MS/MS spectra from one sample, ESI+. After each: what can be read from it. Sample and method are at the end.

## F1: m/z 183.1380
Main peaks | 55.055 [C4H7+] 71.049 [C4H7O+] 81.070 [C6H9+] 83.049 [C5H7O+] 95.085 [C7H11+ (C4H8O2 lost)] 96.938 97.065 [C6H9O+ (C5H10O lost)] 105.033 109.101 [C8H13+ (C3H6O2 lost)] 111.044 [C6H7O2+ (C5H12 lost)] 113.964 114.948 123.080 [C8H11O+ (C3H8O lost)] 123.117 [C9H15+ (C2H4O2 lost)] 125.096 [C8H13O+ (C3H6O lost)] 132.959 137.096 [C9H13O+ (C2H6O lost)] 155.107 [C9H15O2+ (C2H4 lost)] 155.975 165.091 177.956
Other peaks | 67.054 [C5H7+] 99.044 [C5H7O2+ (C6H12 lost)] 101.060 [C5H9O2+ (C6H10 lost)] 107.085 [C8H11+ (C3H8O2 lost)] 109.064 [C7H9O+ (C4H10O lost)] 129.054 141.127 [C9H17O+ (C2H2O lost)]
Call: Composition C11H19O2+; not identified further. Confidence 0.97.

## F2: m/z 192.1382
Main peaks | 58.065 [C3H8N+] 105.070 [C8H9+ (C4H9NO lost)] 133.065 [C9H9O+ (C3H9N lost)] 192.139 [C12H18NO+ (precursor)]
Other peaks | 128.107 [C7H14NO+ (C5H4 lost)] 168.978
Call: Composition C12H18NO+; not identified further. Confidence 0.91.
Candidates for C12H18NO [M]+, with the chance of each: (4-acetylphenyl)methyl-trimethylazanium, CC(=O)c1ccc(C[N+](C)(C)C)cc1 (30%); other (70%)

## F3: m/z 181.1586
Main peaks | 55.055 [C4H7+] 57.070 [C4H9+] 67.054 [C5H7+] 69.070 [C5H9+] 71.049 [C4H7O+] 79.054 [C6H7+] 81.034 [C5H5O+] 81.070 [C6H9+] 83.049 [C5H7O+ (C7H14 lost)] 83.086 [C6H11+ (C6H10O lost)] 85.065 [C5H9O+ (C7H12 lost)] 93.070 [C7H9+ (C5H12O lost)] 95.086 [C7H11+ (C5H10O lost)] 97.065 [C6H9O+ (C6H12 lost)] 97.101 [C7H13+ (C5H8O lost)] 99.080 [C6H11O+ (C6H10 lost)] 107.086 [C8H11+ (C4H10O lost)] 109.101 [C8H13+ (C4H8O lost)] 111.080 [C7H11O+ (C5H10 lost)] 121.101 [C9H13+ (C3H8O lost)] 123.080 [C8H11O+ (C4H10 lost)] 123.117 [C9H15+ (C3H6O lost)] 135.117 [C10H15+ (C2H6O lost)] 163.148 [C12H19+ (H2O lost)] 181.159 [C12H21O+ (precursor)]
Other peaks | 111.968 121.065 125.096 [C8H13O+ (C4H8 lost)]
Call: Composition C12H21O+; not identified further. Confidence 1.00.

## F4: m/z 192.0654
Main peaks | 94.065 [C6H8N+ (C4H2O3 lost)] 99.007 [C4H3O3+ (C6H7N lost)] 132.044 [C8H6NO+ (C2H4O2 lost)] 146.060 [C9H8NO+ (CH2O2 lost)] 150.055 [C8H8NO2+ (C2H2O lost)] 166.945 168.977 174.055 [C10H8NO2+ (H2O lost)]
Other peaks | 72.909 79.109 104.049 [C7H6N+ (C3H4O3 lost)] 140.982 147.051 175.916 192.065 [C10H10NO3+ (precursor)]
Call: C10H10NO3+; most likely C10H9NO3 as [M+H]+. No structure assigned. Confidence 0.85.

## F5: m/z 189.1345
Main peaks | 70.013 70.065 [C4H8N+] 74.071 84.081 [C5H10N+] 116.071 [C5H10NO2+ (C2H7N3 lost)] 130.086 [C6H12NO2+ (CH5N3 lost)] 144.113 [C6H14N3O+ (CH3NO lost)] 172.108 [C7H14N3O2+ (NH3 lost)] 189.135 [C7H17N4O2+ (precursor)]
Other peaks | 60.056 60.081 [C3H10N+] 86.096 [C5H12N+] 126.103 [C6H12N3+ (CH5NO2 lost)]
Call: Composition C7H17N4O2+; not identified further. Likely class: Carboxylic acids and derivatives. Confidence 1.00.

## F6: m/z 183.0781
Main peaks | 98.984 [H4O4P+ (C6H12 lost)] 127.016 [C2H8O4P+ (C4H8 lost)]
Other peaks | 155.047 [C4H12O4P+ (C2H4 lost)]
Call: [M+H]+ of C6H15O4P: Triethyl phosphate, CCOP(=O)(OCC)OCC. Likely class: Organic phosphoric acids and derivatives. Confidence 0.98.
Candidates for C6H15O4P [M+H]+, with the chance of each: Triethyl phosphate, CCOP(=O)(OCC)OCC (98%); other (2%)

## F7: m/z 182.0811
Main peaks | 119.049 [C8H7O+ (CH5NO2 lost)] 123.044 [C7H7O2+ (C2H5NO lost)] 136.076 [C8H10NO+ (CH2O2 lost)] 147.044 [C9H7O2+ (H2O + NH3 lost)] 165.054 [C9H9O3+ (NH3 lost)]
Other peaks | 139.982 182.080 [C9H12NO3+ (precursor)]
Call: Level 2: Tyrosine | C9H11NO3 | [M+H]+ | NC(Cc1ccc(O)cc1)C(=O)O.

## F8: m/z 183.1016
Main peaks | 55.055 [C4H7+] 67.054 [C5H7+] 71.049 [C4H7O+] 79.054 [C6H7+] 81.070 [C6H9+] 83.049 [C5H7O+] 85.065 [C5H9O+ (C5H6O2 lost)] 95.086 [C7H11+ (C3H4O3 lost)] 99.044 [C5H7O2+ (C5H8O lost)] 101.060 [C5H9O2+ (C5H6O lost)] 105.034 [C7H5O+ (C3H10O2 lost)] 105.070 [C8H9+ (C2H6O3 lost)] 107.086 [C8H11+ (C2H4O3 lost)] 111.044 [C6H7O2+ (C4H8O lost)] 113.964 114.948 119.086 [C9H11+ (CH2O2 + H2O lost)] 123.081 [C8H11O+ (C2H4O2 lost)] 123.117 125.096 [C8H13O+ (C2H2O2 lost)] 132.959 137.096 [C9H13O+ (CH2O2 lost)] 141.091 [C8H13O2+ (C2H2O lost)] 147.117 155.106 [C9H15O2+ (CO lost)] 155.975 165.092 [C10H13O2+ (H2O lost)] 183.102 [C10H15O3+ (precursor)]
Call: Composition C10H15O3+; not identified further. Confidence 0.98.

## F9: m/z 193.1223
Main peaks | 67.054 [C5H7+] 81.070 [C6H9+] 91.054 [C7H7+] 95.049 [C6H7O+ (C6H10O lost)] 95.085 [C7H11+ (C5H6O2 lost)] 105.070 [C8H9+ (C4H8O2 lost)] 107.085 [C8H11+ (C4H6O2 lost)] 109.064 [C7H9O+ (C5H8O lost)] 119.086 [C9H11+ (C3H6O2 lost)] 121.101 [C9H13+ (C3H4O2 lost)] 123.081 [C8H11O+ (C4H6O lost)] 133.101 [C10H13+ (C2H4O2 lost)] 141.979 147.117 [C11H15+ (CH2O2 lost)] 165.128 [C11H17O+ (CO lost)] 169.974 193.123 [C12H17O2+ (precursor)]
Other peaks | 81.033 [C5H5O+] 83.049 [C5H7O+] 93.070 [C7H9+] 107.960 109.101 [C8H13+ (C4H4O2 lost)] 123.117 [C9H15+ (C3H2O2 lost)] 137.096 [C9H13O+ (C3H4O lost)] 137.133 [C10H17+ (C2O2 lost)] 151.112 [C10H15O+ (C2H2O lost)] 175.112 [C12H15O+ (H2O lost)] 175.148
Call: Composition C12H17O2+; not identified further. Confidence 1.00.

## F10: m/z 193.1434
Main peaks | 59.049 [C3H7O+]
Other peaks | 175.917 193.141 [C9H21O4+ (precursor)]
Call: C9H21O4+; most likely C9H20O4 as [M+H]+. No structure assigned. Likely class: Organooxygen compounds. Confidence 0.96.
Candidates for C9H20O4 [M+H]+, with the chance of each: 2-[2-(2-hydroxypropoxy)propoxy]propan-1-ol, CC(O)COC(C)COC(C)CO (34%); 3-[3-(3-hydroxypropoxy)propoxy]propan-1-ol, OCCCOCCCOCCCO (28%); 1-[2-(2-hydroxypropoxy)propoxy]propan-2-ol, CC(O)COCC(C)OCC(C)O (5%); other (33%)

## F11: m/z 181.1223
Main peaks | 71.049 [C4H7O+] 79.054 [C6H7+] 81.070 [C6H9+] 93.070 [C7H9+ (C4H8O2 lost)] 97.065 [C6H9O+ (C5H8O lost)] 99.044 [C5H7O2+ (C6H10 lost)] 105.070 [C8H9+ (C3H8O2 lost)] 107.086 [C8H11+ (C3H6O2 lost)] 116.966 119.086 [C9H11+ (C2H6O2 lost)] 121.101 [C9H13+ (C2H4O2 lost)] 123.080 [C8H11O+ (C3H6O lost)] 135.081 [C9H11O+ (C2H6O lost)] 135.117 [C10H15+ (CH2O2 lost)] 139.112 [C9H15O+ (C2H2O lost)] 145.101 [C11H13+ (2 H2O lost)] 163.112 [C11H15O+ (H2O lost)] 181.122 [C11H17O2+ (precursor)]
Other peaks | 67.054 [C5H7+] 83.049 91.054 95.049 [C6H7O+ (C5H10O lost)] 95.086 [C7H11+ (C4H6O2 lost)] 115.970 121.065 [C8H9O+ (C3H8O lost)] 139.982 153.091
Call: Composition C11H17O2+; not identified further. Confidence 1.00.

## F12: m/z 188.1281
Main peaks | 69.034 [C4H5O+] 93.070 [C7H9+ (C2H9NO3 lost)] 96.044 107.085 [C8H11+ (CH7NO3 lost)] 111.081 [C7H11O+ (C2H7NO2 lost)] 135.081 [C9H11O+ (2 H2O + NH3 lost)] 153.091 [C9H13O2+ (H2O + NH3 lost)] 171.102 [C9H15O3+ (NH3 lost)]
Other peaks | 55.935 56.935 68.050 95.049 [C6H7O+ (C3H11NO2 lost)] 104.965 114.055 114.971 115.973 132.066 146.062 160.060 164.942 182.953
Call: Composition C9H18NO3+; not identified further. Likely class: Lactones. Confidence 1.00.

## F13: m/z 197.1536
Main peaks | 55.055 [C4H7+] 57.070 [C4H9+] 67.054 [C5H7+] 69.070 [C5H9+] 71.049 [C4H7O+] 79.054 [C6H7+] 81.034 [C5H5O+] 81.070 [C6H9+] 83.049 [C5H7O+] 83.086 [C6H11+] 85.065 [C5H9O+] 91.054 [C7H7+] 93.070 [C7H9+] 95.086 [C7H11+] 97.065 [C6H9O+] 97.101 [C7H13+] 99.044 [C5H7O2+ (C7H14 lost)] 105.070 [C8H9+ (C4H12O2 lost)] 109.101 [C8H13+ (C4H8O2 lost)] 119.085 [C9H11+ (C3H10O2 lost)] 121.101 [C9H13+ (C3H8O2 lost)] 127.112 [C8H15O+ (C4H6O lost)] 133.101 [C10H13+ (C2H8O2 lost)] 169.159 [C11H21O+ (CO lost)] 194.117 195.138 195.174 197.153 [C12H21O2+ (precursor)]
Call: Composition C12H21O2+; not identified further. Confidence 1.00.

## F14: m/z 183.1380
Main peaks | 55.055 [C4H7+] 57.070 [C4H9+] 67.054 [C5H7+] 69.070 [C5H9+] 71.049 [C4H7O+] 81.070 [C6H9+] 83.049 [C5H7O+] 83.086 [C6H11+] 85.029 [C4H5O2+ (C7H14 lost)] 85.065 [C5H9O+ (C6H10O lost)] 91.054 [C7H7+ (C4H12O2 lost)] 95.086 [C7H11+ (C4H8O2 lost)] 97.969 105.034 105.070 [C8H9+ (C3H10O2 lost)] 109.102 [C8H13+ (C3H6O2 lost)] 113.964 114.948 119.086 [C9H11+ (C2H8O2 lost)] 121.101 [C9H13+ (C2H6O2 lost)] 123.117 [C9H15+ (C2H4O2 lost)] 127.112 [C8H15O+ (C3H4O lost)] 131.974 132.959 141.959 147.117 [C11H15+ (2 H2O lost)] 155.975 177.956
Call: Composition C11H19O2+; not identified further. Confidence 0.96.

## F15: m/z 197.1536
Main peaks | 67.054 [C5H7+] 71.049 [C4H7O+] 81.070 [C6H9+] 85.028 [C4H5O2+] 93.070 [C7H9+] 95.086 [C7H11+] 107.085 [C8H11+ (C4H10O2 lost)] 109.101 [C8H13+ (C4H8O2 lost)] 111.080 [C7H11O+ (C5H10O lost)] 121.101 [C9H13+ (C3H8O2 lost)] 137.096 [C9H13O+ (C3H8O lost)] 139.075 [C8H11O2+ (C4H10 lost)] 139.112 [C9H15O+ (C3H6O lost)] 151.112 [C10H15O+ (C2H6O lost)] 155.107 [C9H15O2+ (C3H6 lost)] 179.106 179.143 [C12H19O+ (H2O lost)] 194.117 195.087 195.138
Other peaks | 79.054 [C6H7+] 95.049 [C6H7O+] 119.085 [C9H11+ (C3H10O2 lost)] 123.080 [C8H11O+ (C4H10O lost)] 133.102 [C10H13+ (C2H8O2 lost)] 161.132 [C12H17+ (2 H2O lost)] 169.122 [C10H17O2+ (C2H4 lost)] 197.154 [C12H21O2+ (precursor)]
Call: Composition C12H21O2+; not identified further. Confidence 1.00.

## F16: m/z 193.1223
Main peaks | 67.054 [C5H7+] 79.054 [C6H7+] 81.070 [C6H9+] 91.054 [C7H7+] 93.070 [C7H9+] 95.049 [C6H7O+ (C6H10O lost)] 95.085 [C7H11+ (C5H6O2 lost)] 97.065 [C6H9O+ (C6H8O lost)] 105.070 [C8H9+ (C4H8O2 lost)] 109.065 [C7H9O+ (C5H8O lost)] 113.059 [C6H9O2+ (C6H8 lost)] 119.086 [C9H11+ (C3H6O2 lost)] 129.070 [C10H9+ (C2H8O2 lost)] 133.101 [C10H13+ (C2H4O2 lost)] 147.117 [C11H15+ (CH2O2 lost)] 149.096 [C10H13O+ (C2H4O lost)] 157.101 [C12H13+ (2 H2O lost)] 175.112 [C12H15O+ (H2O lost)] 193.122 [C12H17O2+ (precursor)]
Other peaks | 69.070 [C5H9+] 69.905 107.960 121.101 [C9H13+ (C3H4O2 lost)] 131.085 [C10H11+ (C2H6O2 lost)] 137.096 [C9H13O+ (C3H4O lost)] 147.081 [C10H11O+ (C2H6O lost)] 165.127 [C11H17O+ (CO lost)] 175.148
Call: Composition C12H17O2+; not identified further. Confidence 1.00.

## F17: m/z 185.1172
Main peaks | 53.939 55.055 [C4H7+] 67.054 [C5H7+] 69.070 [C5H9+] 70.914 79.054 [C6H7+] 81.070 [C6H9+] 83.086 [C6H11+] 85.029 [C4H5O2+] 93.070 [C7H9+ (C3H8O3 lost)] 97.101 [C7H13+ (C3H4O3 lost)] 107.086 [C8H11+ (C2H6O3 lost)] 113.964 116.947 116.972 117.980 125.096 [C8H13O+ (C2H4O2 lost)] 126.956 131.974 161.945 179.956
Other peaks | 83.049 [C5H7O+] 112.977 121.065 [C8H9O+ (C2H8O2 lost)] 151.960 157.101 159.033 185.116 [C10H17O3+ (precursor)]
Call: Composition C10H17O3+; not identified further. Confidence 1.00.
Candidates for C10H16O3 [M+H]+, with the chance of each: 1-Acetylcyclohexyl acetate, CC(=O)OC1(C(C)=O)CCCCC1 (10%); (5,5-dimethyl-2-oxocyclohexyl) acetate, CC(=O)OC1CC(C)(C)CCC1=O (7%); methyl 2-oxo-1-propan-2-ylcyclopentane-1-carboxylate, COC(=O)C1(C(C)C)CCCC1=O (7%); 2-[(1S)-2,2,3-Trimethyl-4-oxocyclopentyl]acetic acid, CC1C(=O)CC(CC(=O)O)C1(C)C (4%); other (72%)

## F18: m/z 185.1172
Main peaks | 53.939 57.070 [C4H9+] 85.065 [C5H9O+] 107.085 [C8H11+ (C2H6O3 lost)] 113.964 117.980 121.102 [C9H13+ (CH2O2 + H2O lost)] 125.096 [C8H13O+ (C2H4O2 lost)] 185.117 [C10H17O3+ (precursor)]
Other peaks | 69.070 [C5H9+] 79.054 [C6H7+] 81.070 [C6H9+] 83.049 93.070 [C7H9+ (C3H8O3 lost)] 95.085 97.065 [C6H9O+ (C4H8O2 lost)] 97.969 111.044 116.948 116.972 131.974 139.112 [C9H15O+ (CH2O2 lost)] 161.945 167.106 179.955
Call: Composition C10H17O3+; not identified further. Confidence 0.99.

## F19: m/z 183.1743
Main peaks | 55.055 [C4H7+] 57.070 [C4H9+] 67.054 [C5H7+] 69.070 [C5H9+] 71.049 [C4H7O+] 81.070 [C6H9+] 83.086 [C6H11+] 85.101 [C6H13+ (C6H10O lost)] 95.086 [C7H11+ (C5H12O lost)] 99.044 105.034 109.101 [C8H13+ (C4H10O lost)] 111.044 113.096 [C7H13O+ (C5H10 lost)] 113.964 114.948 132.959 155.143 [C10H19O+ (C2H4 lost)] 155.975 177.956
Other peaks | 85.028 85.065 [C5H9O+ (C7H14 lost)] 96.938 97.101 [C7H13+ (C5H10O lost)] 123.117 [C9H15+ (C3H8O lost)] 131.974 141.958 165.164 [C12H21+ (H2O lost)]
Call: Composition C12H23O+; not identified further. Confidence 1.00.

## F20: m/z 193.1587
Main peaks | 67.054 [C5H7+] 69.070 [C5H9+] 79.054 [C6H7+] 81.070 [C6H9+] 85.065 [C5H9O+] 91.054 [C7H7+] 93.070 [C7H9+] 95.086 [C7H11+ (C6H10O lost)] 105.070 [C8H9+ (C5H12O lost)] 107.085 [C8H11+ (C5H10O lost)] 109.065 [C7H9O+ (C6H12 lost)] 109.101 [C8H13+ (C5H8O lost)] 119.086 [C9H11+ (C4H10O lost)] 121.101 [C9H13+ (C4H8O lost)] 133.101 [C10H13+ (C3H8O lost)] 135.117 [C10H15+ (C3H6O lost)] 147.117 [C11H15+ (C2H6O lost)] 149.133 [C11H17+ (C2H4O lost)] 175.148 [C13H19+ (H2O lost)] 193.159 [C13H21O+ (precursor)]
Other peaks | 57.034 [C3H5O+] 59.049 [C3H7O+] 71.049 [C4H7O+] 97.065 [C6H9O+ (C7H12 lost)] 107.960 111.081 [C7H11O+ (C6H10 lost)] 123.081 [C8H11O+ (C5H10 lost)] 165.128
Call: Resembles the [M+H-2H2O]+ spectrum of 12-Hydroxy lauric acid (O=C(O)CCCCCCCCCCCO, m/z 181.1587); the precursor differs by +C. That gives C13H21O+.

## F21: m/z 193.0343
Main peaks | 68.997 [C3HO2+] 111.008 [C5H3O3+ (CH6O4 lost)] 129.018 [C5H5O4+ (CH2O2 + H2O lost)] 139.003 157.013 [C6H5O5+ (2 H2O lost)] 175.916
Other peaks | 87.008 [C3H3O3+] 115.002 [C4H3O4+ (C2H6O3 lost)] 147.029 [C5H7O5+ (CH2O2 lost)] 149.937
Call: C6H8O7, seen as [M+H]+. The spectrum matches Citric acid, O=C(O)CC(O)(CC(=O)O)C(=O)O (MSI level 2).

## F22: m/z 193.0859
Main peaks | 105.070 [C8H9+ (C3H4O3 lost)] 151.075 [C9H11O2+ (C2H2O lost)] 165.091 [C10H13O2+ (CO lost)] 193.086 [C11H13O3+ (precursor)]
Other peaks | 69.908 81.070 [C6H9+] 91.054 107.960 109.064 119.085 [C9H11+ (C2H2O3 lost)] 135.081 [C9H11O+ (C2H2O2 lost)] 141.979 150.067 169.973
Call: Composition C11H13O3+; not identified further. Confidence 1.00.
